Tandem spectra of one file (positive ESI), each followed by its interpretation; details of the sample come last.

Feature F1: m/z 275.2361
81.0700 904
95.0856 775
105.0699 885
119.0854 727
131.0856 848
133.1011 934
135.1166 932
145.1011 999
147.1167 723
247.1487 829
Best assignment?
The ion is C19H31O+. (p = 1.00). Observed at 4.1 min.
Fragment ions: 81.0700 = C6H9+; 95.0856 = C7H11+; 105.0699 = C8H9+; 119.0854 = C9H11+; 131.0856 = C10H11+; 133.1011 = C10H13+; 135.1166 = C10H15+; 145.1011 = C11H13+; 147.1167 = C11H15+

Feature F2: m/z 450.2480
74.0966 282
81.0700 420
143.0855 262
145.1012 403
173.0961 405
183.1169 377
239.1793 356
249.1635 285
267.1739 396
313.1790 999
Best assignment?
The ion is C24H36NO7+. (p = 1.00). Observed at 4.2 min.
Fragment ions: 81.0700 = C6H9+; 143.0855 = C11H11+; 145.1012 = C11H13+; 173.0961 = C12H13O+; 183.1169 = C14H15+; 239.1793 = C18H23+; 267.1739 = C19H23O+; 313.1790 = C20H25O3+

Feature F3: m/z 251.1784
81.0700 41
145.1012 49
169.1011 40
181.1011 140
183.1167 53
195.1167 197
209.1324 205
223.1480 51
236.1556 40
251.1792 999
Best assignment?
The ion is C19H23+. (p = 0.94). Observed at 4.2 min.
Fragment ions: 81.0700 = C6H9+; 145.1012 = C11H13+; 169.1011 = C13H13+ (loss of C6H10); 181.1011 = C14H13+ (loss of C5H10); 183.1167 = C14H15+ (loss of C5H8); 195.1167 = C15H15+ (loss of C4H8); 209.1324 = C16H17+ (loss of C3H6); 223.1480 = C17H19+ (loss of C2H4); 236.1556 = C18H20+•; 251.1792 = precursor

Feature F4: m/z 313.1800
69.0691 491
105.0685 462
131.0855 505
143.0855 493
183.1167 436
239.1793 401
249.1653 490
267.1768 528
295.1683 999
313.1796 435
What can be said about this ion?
The ion is C20H25O3+. Possibly formed in the source. (p = 1.00) Possibly an in-source product of F2. Observed at 4.2 min.
Fragment ions: 69.0691 = C5H9+; 131.0855 = C10H11+; 143.0855 = C11H11+; 183.1167 = C14H15+; 239.1793 = C18H23+ (loss of C2H2O3); 295.1683 = C20H23O2+ (loss of H2O); 313.1796 = precursor

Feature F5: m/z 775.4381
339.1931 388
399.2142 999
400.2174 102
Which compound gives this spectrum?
The ion is C44H64NaO10+. (p = 0.90). Observed at 4.2 min.
Fragment ions: 339.1931 = C20H28NaO3+; 399.2142 = C22H32NaO5+

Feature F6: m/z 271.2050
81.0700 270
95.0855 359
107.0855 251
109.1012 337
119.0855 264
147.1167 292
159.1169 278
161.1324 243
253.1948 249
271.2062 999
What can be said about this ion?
The ion is C19H27O+. (p = 1.00). Observed at 4.2 min.
Fragment ions: 81.0700 = C6H9+; 95.0855 = C7H11+; 107.0855 = C8H11+; 109.1012 = C8H13+; 119.0855 = C9H11+; 147.1167 = C11H15+; 159.1169 = C12H15+; 161.1324 = C12H17+; 253.1948 = C19H25+ (loss of H2O); 271.2062 = precursor

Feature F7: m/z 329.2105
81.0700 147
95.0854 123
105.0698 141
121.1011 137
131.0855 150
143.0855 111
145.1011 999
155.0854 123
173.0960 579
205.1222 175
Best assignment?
The ion is C21H29O3+. (p = 1.00). Observed at 4.2 min.
Fragment ions: 81.0700 = C6H9+; 95.0854 = C7H11+; 105.0698 = C8H9+; 121.1011 = C9H13+; 131.0855 = C10H11+; 143.0855 = C11H11+; 145.1011 = C11H13+; 155.0854 = C12H11+; 173.0960 = C12H13O+; 205.1222 = C13H17O2+

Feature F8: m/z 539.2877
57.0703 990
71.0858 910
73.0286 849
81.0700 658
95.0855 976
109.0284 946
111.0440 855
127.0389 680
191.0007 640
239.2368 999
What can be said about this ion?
The ion is C25H47O10S+. This ion alone may not settle the call. (p = 0.92). Observed at 4.3 min.
Fragment ions: 57.0703 = C4H9+; 71.0858 = C5H11+; 73.0286 = C3H5O2+; 81.0700 = C6H9+; 95.0855 = C7H11+; 109.0284 = C6H5O2+; 111.0440 = C6H7O2+; 127.0389 = C6H7O3+; 191.0007 = C6H7O5S+; 239.2368 = C16H31O+

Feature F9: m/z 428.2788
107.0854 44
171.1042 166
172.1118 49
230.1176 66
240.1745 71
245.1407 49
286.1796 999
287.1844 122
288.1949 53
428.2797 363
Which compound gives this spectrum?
Likely formula C26H37NO4 ([M+H]+, ion C26H38NO4+). (p = 0.80). Observed at 4.3 min.
Fragment ions: 107.0854 = C8H11+; 171.1042 = C12H13N+•; 172.1118 = C12H14N+; 230.1176 = C14H16NO2+; 240.1745 = C17H22N+; 286.1796 = C18H24NO2+; 288.1949 = C18H26NO2+; 428.2797 = precursor

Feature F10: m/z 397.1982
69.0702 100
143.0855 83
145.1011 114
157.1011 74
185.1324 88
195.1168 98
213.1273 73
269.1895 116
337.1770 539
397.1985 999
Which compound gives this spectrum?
Likely formula C22H30O5 ([M+Na]+, ion C22H30NaO5+). (p = 0.99). Observed at 4.3 min.
Fragment ions: 69.0702 = C5H9+; 143.0855 = C11H11+; 145.1011 = C11H13+; 157.1011 = C12H13+; 185.1324 = C14H17+; 195.1168 = C15H15+; 213.1273 = C15H17O+; 269.1895 = C19H25O+; 337.1770 = C20H26NaO3+ (loss of C2H4O2); 397.1985 = precursor

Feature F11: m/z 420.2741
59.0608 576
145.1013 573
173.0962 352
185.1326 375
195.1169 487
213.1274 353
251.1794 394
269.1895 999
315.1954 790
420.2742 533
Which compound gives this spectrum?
Likely formula C24H34O5 ([M+NH4]+, ion C24H38NO5+). (p = 0.99). Observed at 4.3 min.
Fragment ions: 145.1013 = C11H13+; 173.0962 = C12H13O+; 185.1326 = C14H17+; 195.1169 = C15H15+; 213.1274 = C15H17O+; 269.1895 = C19H25O+; 315.1954 = C20H27O3+; 420.2742 = precursor

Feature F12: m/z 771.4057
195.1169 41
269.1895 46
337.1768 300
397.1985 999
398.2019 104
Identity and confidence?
The ion is C44H60NaO10+. (p = 0.96). Observed at 4.3 min.
Fragment ions: 195.1169 = C15H15+; 269.1895 = C19H25O+; 337.1768 = C20H26NaO3+; 397.1985 = C22H30NaO5+

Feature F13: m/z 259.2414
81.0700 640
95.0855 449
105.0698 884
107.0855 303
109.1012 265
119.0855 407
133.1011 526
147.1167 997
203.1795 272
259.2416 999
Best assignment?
The ion is C19H31+. (p = 1.00). Observed at 4.3 min.
Fragment ions: 81.0700 = C6H9+; 95.0855 = C7H11+; 105.0698 = C8H9+; 107.0855 = C8H11+; 109.1012 = C8H13+; 119.0855 = C9H11+; 133.1011 = C10H13+; 147.1167 = C11H15+; 203.1795 = C15H23+ (loss of C4H8); 259.2416 = precursor

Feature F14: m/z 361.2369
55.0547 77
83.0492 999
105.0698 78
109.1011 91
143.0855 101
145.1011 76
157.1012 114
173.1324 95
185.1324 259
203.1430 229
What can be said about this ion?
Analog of Stenbolone acetate (CC(=O)OC1CCC2C3CCC4CC(=O)C(C)=CC4(C)C3CCC12C); mass difference +15.9949, +O. Ion C22H33O4+, neutral C22H32O4. The scaffold is a hypothesis. Observed at 4.3 min.
Fragment ions: 55.0547 = C4H7+; 83.0492 = C5H7O+; 105.0698 = C8H9+; 109.1011 = C8H13+; 143.0855 = C11H11+; 145.1011 = C11H13+; 157.1012 = C12H13+; 173.1324 = C13H17+; 185.1324 = C14H17+; 203.1430 = C14H19O+

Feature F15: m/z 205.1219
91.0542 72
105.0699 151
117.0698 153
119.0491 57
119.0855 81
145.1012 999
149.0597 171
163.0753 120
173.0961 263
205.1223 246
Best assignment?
The ion is C13H17O2+. (p = 1.00). Observed at 4.3 min.
Fragment ions: 91.0542 = C7H7+; 105.0699 = C8H9+; 117.0698 = C9H9+ (loss of C4H8O2); 119.0491 = C8H7O+ (loss of C5H10O); 119.0855 = C9H11+ (loss of C4H6O2); 145.1012 = C11H13+ (loss of C2H4O2); 149.0597 = C9H9O2+ (loss of C4H8); 163.0753 = C10H11O2+ (loss of C3H6); 173.0961 = C12H13O+ (loss of CH4O); 205.1223 = precursor

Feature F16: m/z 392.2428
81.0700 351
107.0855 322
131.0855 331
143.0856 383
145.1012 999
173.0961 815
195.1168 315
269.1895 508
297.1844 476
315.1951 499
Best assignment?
Likely formula C22H30O5 ([M+NH4]+, ion C22H34NO5+). (p = 0.98). Observed at 4.3 min.
Chance of each structure for C22H30O5 [M+NH4]+: CC(=O)OC1OC(=O)C(CCC=C(C)C)C2CCC(C)=CCC=C(C=O)C12, p=30%; other, p=70%
Fragment ions: 81.0700 = C6H9+; 107.0855 = C8H11+; 131.0855 = C10H11+; 143.0856 = C11H11+; 145.1012 = C11H13+; 173.0961 = C12H13O+; 195.1168 = C15H15+; 269.1895 = C19H25O+; 297.1844 = C20H25O2+ (loss of C2H9NO3); 315.1951 = C20H27O3+ (loss of C2H7NO2)

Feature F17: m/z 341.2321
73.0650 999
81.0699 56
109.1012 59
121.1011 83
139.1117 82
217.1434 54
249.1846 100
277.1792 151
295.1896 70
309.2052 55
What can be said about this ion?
The ion is C19H33O5+. This ion alone may not settle the call. (p = 0.96). Observed at 4.3 min.
Fragment ions: 73.0650 = C4H9O+; 81.0699 = C6H9+; 109.1012 = C8H13+; 121.1011 = C9H13+; 139.1117 = C9H15O+; 217.1434 = C11H21O4+; 249.1846 = C16H25O2+ (loss of C3H8O3); 277.1792 = C17H25O3+ (loss of C2H8O2); 295.1896 = C17H27O4+ (loss of C2H6O); 309.2052 = C18H29O4+ (loss of CH4O)

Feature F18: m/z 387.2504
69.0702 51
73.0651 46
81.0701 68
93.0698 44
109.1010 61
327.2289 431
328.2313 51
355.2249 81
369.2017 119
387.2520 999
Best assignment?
Likely formula C22H36O4 ([M+Na]+, ion C22H36NaO4+). (p = 0.96). Observed at 4.4 min.
Fragment ions: 69.0702 = C5H9+; 73.0651 = C4H9O+; 81.0701 = C6H9+; 93.0698 = C7H9+; 109.1010 = C8H13+; 327.2289 = C20H32NaO2+ (loss of C2H4O2); 355.2249 = C21H32NaO3+ (loss of CH4O); 387.2520 = precursor

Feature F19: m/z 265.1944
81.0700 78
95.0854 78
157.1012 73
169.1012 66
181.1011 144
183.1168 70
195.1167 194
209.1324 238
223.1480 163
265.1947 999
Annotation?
The ion is C20H25+. (p = 0.99). Observed at 4.4 min.
Fragment ions: 81.0700 = C6H9+; 95.0854 = C7H11+; 157.1012 = C12H13+; 169.1012 = C13H13+ (loss of C7H12); 181.1011 = C14H13+ (loss of C6H12); 183.1168 = C14H15+ (loss of C6H10); 195.1167 = C15H15+ (loss of C5H10); 209.1324 = C16H17+ (loss of C4H8); 223.1480 = C17H19+ (loss of C3H6); 265.1947 = precursor

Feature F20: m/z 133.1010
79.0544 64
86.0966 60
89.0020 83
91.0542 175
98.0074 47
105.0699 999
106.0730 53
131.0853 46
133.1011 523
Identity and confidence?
The ion is C10H13+. (p = 1.00). Observed at 4.4 min.
Fragment ions: 79.0544 = C6H7+ (loss of C4H6); 91.0542 = C7H7+ (loss of C3H6); 105.0699 = C8H9+ (loss of C2H4); 133.1011 = precursor

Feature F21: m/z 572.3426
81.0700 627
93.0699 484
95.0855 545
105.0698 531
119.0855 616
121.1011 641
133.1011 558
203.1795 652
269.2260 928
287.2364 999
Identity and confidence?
Likely formula C29H46O10 ([M+NH4]+, ion C29H50NO10+). (p = 0.98). Observed at 4.4 min.
Fragment ions: 81.0700 = C6H9+; 93.0699 = C7H9+; 95.0855 = C7H11+; 105.0698 = C8H9+; 119.0855 = C9H11+; 121.1011 = C9H13+; 133.1011 = C10H13+; 203.1795 = C15H23+; 269.2260 = C20H29+; 287.2364 = C20H31O+

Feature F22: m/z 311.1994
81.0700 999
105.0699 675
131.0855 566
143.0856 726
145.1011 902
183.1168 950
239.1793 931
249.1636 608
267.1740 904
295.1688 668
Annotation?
The ion is C21H27O2+. (p = 0.98). Observed at 4.4 min.
Fragment ions: 81.0700 = C6H9+; 105.0699 = C8H9+; 131.0855 = C10H11+; 143.0856 = C11H11+; 145.1011 = C11H13+; 183.1168 = C14H15+; 239.1793 = C18H23+ (loss of C3H4O2); 249.1636 = C19H21+ (loss of C2H6O2); 267.1740 = C19H23O+ (loss of C2H4O); 295.1688 = C20H23O2+ (loss of CH4)

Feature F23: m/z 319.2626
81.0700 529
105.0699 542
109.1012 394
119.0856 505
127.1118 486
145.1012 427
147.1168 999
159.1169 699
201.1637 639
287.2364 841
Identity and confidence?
The ion is C21H35O2+. (p = 1.00). Observed at 4.4 min.
Fragment ions: 81.0700 = C6H9+; 105.0699 = C8H9+; 109.1012 = C8H13+; 119.0856 = C9H11+; 127.1118 = C8H15O+; 145.1012 = C11H13+; 147.1168 = C11H15+; 159.1169 = C12H15+; 201.1637 = C15H21+; 287.2364 = C20H31O+ (loss of CH4O)

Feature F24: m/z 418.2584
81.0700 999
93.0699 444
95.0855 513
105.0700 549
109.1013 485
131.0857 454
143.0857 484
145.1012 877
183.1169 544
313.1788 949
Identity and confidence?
The ion is C24H36NO5+. (p = 1.00). Observed at 4.4 min.
Fragment ions: 81.0700 = C6H9+; 93.0699 = C7H9+; 95.0855 = C7H11+; 105.0700 = C8H9+; 109.1013 = C8H13+; 131.0857 = C10H11+; 143.0857 = C11H11+; 145.1012 = C11H13+; 183.1169 = C14H15+; 313.1788 = C20H25O3+

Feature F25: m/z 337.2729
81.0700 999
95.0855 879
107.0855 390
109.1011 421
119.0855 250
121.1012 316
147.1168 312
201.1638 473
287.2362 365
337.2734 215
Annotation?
Likely formula C21H36O3 ([M+H]+, ion C21H37O3+). (p = 1.00). Observed at 4.4 min.
Chance of each structure for C21H36O3 [M+H]+: Pregnanetriol, CC(O)C1(O)CCC2C3CCC4CC(O)CCC4(C)C3CCC21C, p=46%; C=CC1(C)CC(O)C2(C)C(C)CCC3(CCC(OC)C32)C(C)C1O, p=12%; COC1(OC)CCC2(C)C(CCC3C2CCC2(C)CCCC32O)C1, p=4%; COC1(OC)CCC2(C)C(CCC3C4CCC(O)C4(C)CCC32)C1, p=3%; other, p=35%
Fragment ions: 81.0700 = C6H9+; 95.0855 = C7H11+; 107.0855 = C8H11+; 109.1011 = C8H13+; 119.0855 = C9H11+; 121.1012 = C9H13+; 147.1168 = C11H15+; 287.2362 = C20H31O+ (loss of CH6O2); 337.2734 = precursor

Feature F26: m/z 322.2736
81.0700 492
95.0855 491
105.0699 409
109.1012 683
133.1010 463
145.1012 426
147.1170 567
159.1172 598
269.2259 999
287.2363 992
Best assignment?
Likely formula C20H32O2 ([M+NH4]+, ion C20H36NO2+). (p = 0.96). Observed at 4.4 min.
Fragment ions: 81.0700 = C6H9+; 95.0855 = C7H11+; 105.0699 = C8H9+; 109.1012 = C8H13+; 133.1010 = C10H13+; 145.1012 = C11H13+; 147.1170 = C11H15+; 159.1172 = C12H15+; 269.2259 = C20H29+ (loss of 2 H2O + NH3); 287.2363 = C20H31O+ (loss of H2O + NH3)

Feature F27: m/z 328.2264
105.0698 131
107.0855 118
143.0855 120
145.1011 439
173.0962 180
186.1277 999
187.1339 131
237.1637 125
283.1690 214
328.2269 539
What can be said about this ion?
The ion is C21H30NO2+. (p = 0.99). Observed at 4.4 min.
Fragment ions: 105.0698 = C8H9+; 107.0855 = C8H11+; 143.0855 = C11H11+; 145.1011 = C11H13+; 173.0962 = C12H13O+; 186.1277 = C13H16N+; 237.1637 = C18H21+ (loss of C3H9NO2); 283.1690 = C19H23O2+ (loss of C2H7N); 328.2269 = precursor

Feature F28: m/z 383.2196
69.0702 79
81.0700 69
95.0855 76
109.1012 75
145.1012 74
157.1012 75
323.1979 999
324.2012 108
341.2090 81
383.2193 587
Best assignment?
Likely formula C22H32O4 ([M+Na]+, ion C22H32NaO4+). (p = 0.96). Observed at 4.5 min.
Fragment ions: 69.0702 = C5H9+; 81.0700 = C6H9+; 95.0855 = C7H11+; 109.1012 = C8H13+; 145.1012 = C11H13+; 157.1012 = C12H13+; 323.1979 = C20H28NaO2+ (loss of C2H4O2); 341.2090 = C20H30NaO3+ (loss of C2H2O); 383.2193 = precursor

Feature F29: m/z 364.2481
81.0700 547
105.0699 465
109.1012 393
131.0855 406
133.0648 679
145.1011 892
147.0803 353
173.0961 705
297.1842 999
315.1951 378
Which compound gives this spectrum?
The ion is C21H34NO4+. (p = 1.00). Observed at 4.5 min.
Fragment ions: 81.0700 = C6H9+; 105.0699 = C8H9+; 109.1012 = C8H13+; 131.0855 = C10H11+; 133.0648 = C9H9O+; 145.1011 = C11H13+; 147.0803 = C10H11O+; 173.0961 = C12H13O+; 297.1842 = C20H25O2+ (loss of CH9NO2); 315.1951 = C20H27O3+ (loss of CH7NO)

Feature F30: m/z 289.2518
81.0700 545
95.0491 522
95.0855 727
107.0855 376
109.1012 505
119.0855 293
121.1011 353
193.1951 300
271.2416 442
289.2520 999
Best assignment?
The ion is C20H33O+. (p = 1.00). Observed at 4.5 min.
Fragment ions: 81.0700 = C6H9+; 95.0491 = C6H7O+; 95.0855 = C7H11+; 107.0855 = C8H11+; 109.1012 = C8H13+; 119.0855 = C9H11+; 121.1011 = C9H13+; 193.1951 = C14H25+ (loss of C6H8O); 271.2416 = C20H31+ (loss of H2O); 289.2520 = precursor

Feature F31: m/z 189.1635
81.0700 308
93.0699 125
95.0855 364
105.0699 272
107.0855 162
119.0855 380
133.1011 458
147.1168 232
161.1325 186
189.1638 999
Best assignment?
The ion is C14H21+. (p = 1.00). Observed at 4.5 min.
Fragment ions: 81.0700 = C6H9+; 93.0699 = C7H9+ (loss of C7H12); 95.0855 = C7H11+ (loss of C7H10); 105.0699 = C8H9+ (loss of C6H12); 107.0855 = C8H11+ (loss of C6H10); 119.0855 = C9H11+ (loss of C5H10); 133.1011 = C10H13+ (loss of C4H8); 147.1168 = C11H15+ (loss of C3H6); 161.1325 = C12H17+ (loss of C2H4); 189.1638 = precursor

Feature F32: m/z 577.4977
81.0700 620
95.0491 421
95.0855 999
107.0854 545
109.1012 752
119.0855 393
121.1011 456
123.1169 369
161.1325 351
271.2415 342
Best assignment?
Ion formula probably C40H65O2+. (p = 0.74). Observed at 4.5 min.
Fragment ions: 81.0700 = C6H9+; 95.0491 = C6H7O+; 95.0855 = C7H11+; 107.0854 = C8H11+; 109.1012 = C8H13+; 119.0855 = C9H11+; 121.1011 = C9H13+; 123.1169 = C9H15+; 161.1325 = C12H17+; 271.2415 = C20H31+

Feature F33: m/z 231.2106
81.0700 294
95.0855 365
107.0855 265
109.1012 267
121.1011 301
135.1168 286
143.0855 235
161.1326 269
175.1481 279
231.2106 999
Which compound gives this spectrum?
The ion is C17H27+. (p = 1.00). Observed at 4.5 min.
Chance of each structure for C17H28O [M+H-H2O]+: OC1(C2CCC3CCCCC3C2)C2CCCCC21, p=10%; 8-(cyclohepten-1-yl)spiro[4.5]decan-8-ol, OC1(C2=CCCCCC2)CCC2(CCCC2)CC1, p=5%; di(cycloocten-1-yl)methanol, OC(C1=CCCCCCC1)C1=CCCCCCC1, p=4%; other, p=81%
Fragment ions: 81.0700 = C6H9+; 95.0855 = C7H11+; 107.0855 = C8H11+; 109.1012 = C8H13+; 121.1011 = C9H13+; 135.1168 = C10H15+ (loss of C7H12); 161.1326 = C12H17+ (loss of C5H10); 175.1481 = C13H19+ (loss of C4H8); 231.2106 = precursor

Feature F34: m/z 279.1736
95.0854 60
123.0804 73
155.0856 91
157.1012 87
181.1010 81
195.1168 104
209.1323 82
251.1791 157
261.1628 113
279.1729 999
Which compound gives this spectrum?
The ion is C20H23O+. (p = 0.97). Observed at 4.5 min.
Fragment ions: 95.0854 = C7H11+; 123.0804 = C8H11O+; 155.0856 = C12H11+; 157.1012 = C12H13+; 181.1010 = C14H13+ (loss of C6H10O); 195.1168 = C15H15+ (loss of C5H8O); 209.1323 = C16H17+ (loss of C4H6O); 251.1791 = C19H23+ (loss of CO); 261.1628 = C20H21+ (loss of H2O); 279.1729 = precursor

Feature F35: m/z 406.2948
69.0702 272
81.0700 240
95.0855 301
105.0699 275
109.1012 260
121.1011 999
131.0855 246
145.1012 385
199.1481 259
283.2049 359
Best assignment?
Likely formula C24H36O4 ([M+NH4]+, ion C24H40NO4+). (p = 0.84). Observed at 4.5 min.
Fragment ions: 69.0702 = C5H9+; 81.0700 = C6H9+; 95.0855 = C7H11+; 105.0699 = C8H9+; 109.1012 = C8H13+; 121.1011 = C9H13+; 131.0855 = C10H11+; 145.1012 = C11H13+; 199.1481 = C15H19+

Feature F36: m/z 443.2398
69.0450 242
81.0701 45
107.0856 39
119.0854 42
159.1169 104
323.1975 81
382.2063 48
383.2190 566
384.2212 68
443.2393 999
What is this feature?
Likely formula C24H36O6 ([M+Na]+, ion C24H36NaO6+). Class: Prenol lipids. (p = 0.97). Observed at 4.6 min.
Fragment ions: 81.0701 = C6H9+; 107.0856 = C8H11+; 119.0854 = C9H11+; 159.1169 = C12H15+; 323.1975 = C20H28NaO2+; 383.2190 = C22H32NaO4+ (loss of C2H4O2); 443.2393 = precursor

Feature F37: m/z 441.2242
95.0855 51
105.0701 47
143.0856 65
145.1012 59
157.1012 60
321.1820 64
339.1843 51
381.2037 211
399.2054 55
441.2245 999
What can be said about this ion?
Likely formula C24H34O6 ([M+Na]+, ion C24H34NaO6+). (p = 0.97). Observed at 4.6 min.
Fragment ions: 95.0855 = C7H11+; 105.0701 = C8H9+; 143.0856 = C11H11+; 145.1012 = C11H13+; 157.1012 = C12H13+; 321.1820 = C20H26NaO2+; 381.2037 = C22H30NaO4+ (loss of C2H4O2); 441.2245 = precursor

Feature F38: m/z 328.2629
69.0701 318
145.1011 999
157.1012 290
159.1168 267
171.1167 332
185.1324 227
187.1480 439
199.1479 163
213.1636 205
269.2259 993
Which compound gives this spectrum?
The ion is C22H34NO+. This ion alone may not settle the call. (p = 0.98). Observed at 4.6 min.
Fragment ions: 69.0701 = C5H9+; 145.1011 = C11H13+; 157.1012 = C12H13+; 159.1168 = C12H15+; 171.1167 = C13H15+; 185.1324 = C14H17+; 187.1480 = C14H19+; 199.1479 = C15H19+; 213.1636 = C16H21+; 269.2259 = C20H29+ (loss of C2H5NO)

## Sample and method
Source given for the study: environmental samples
MS platform: Q Exactive
Preparation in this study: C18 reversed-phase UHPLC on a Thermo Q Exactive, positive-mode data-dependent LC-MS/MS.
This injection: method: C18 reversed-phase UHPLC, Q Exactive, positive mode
Dataset: EMP 500 Metabolomics
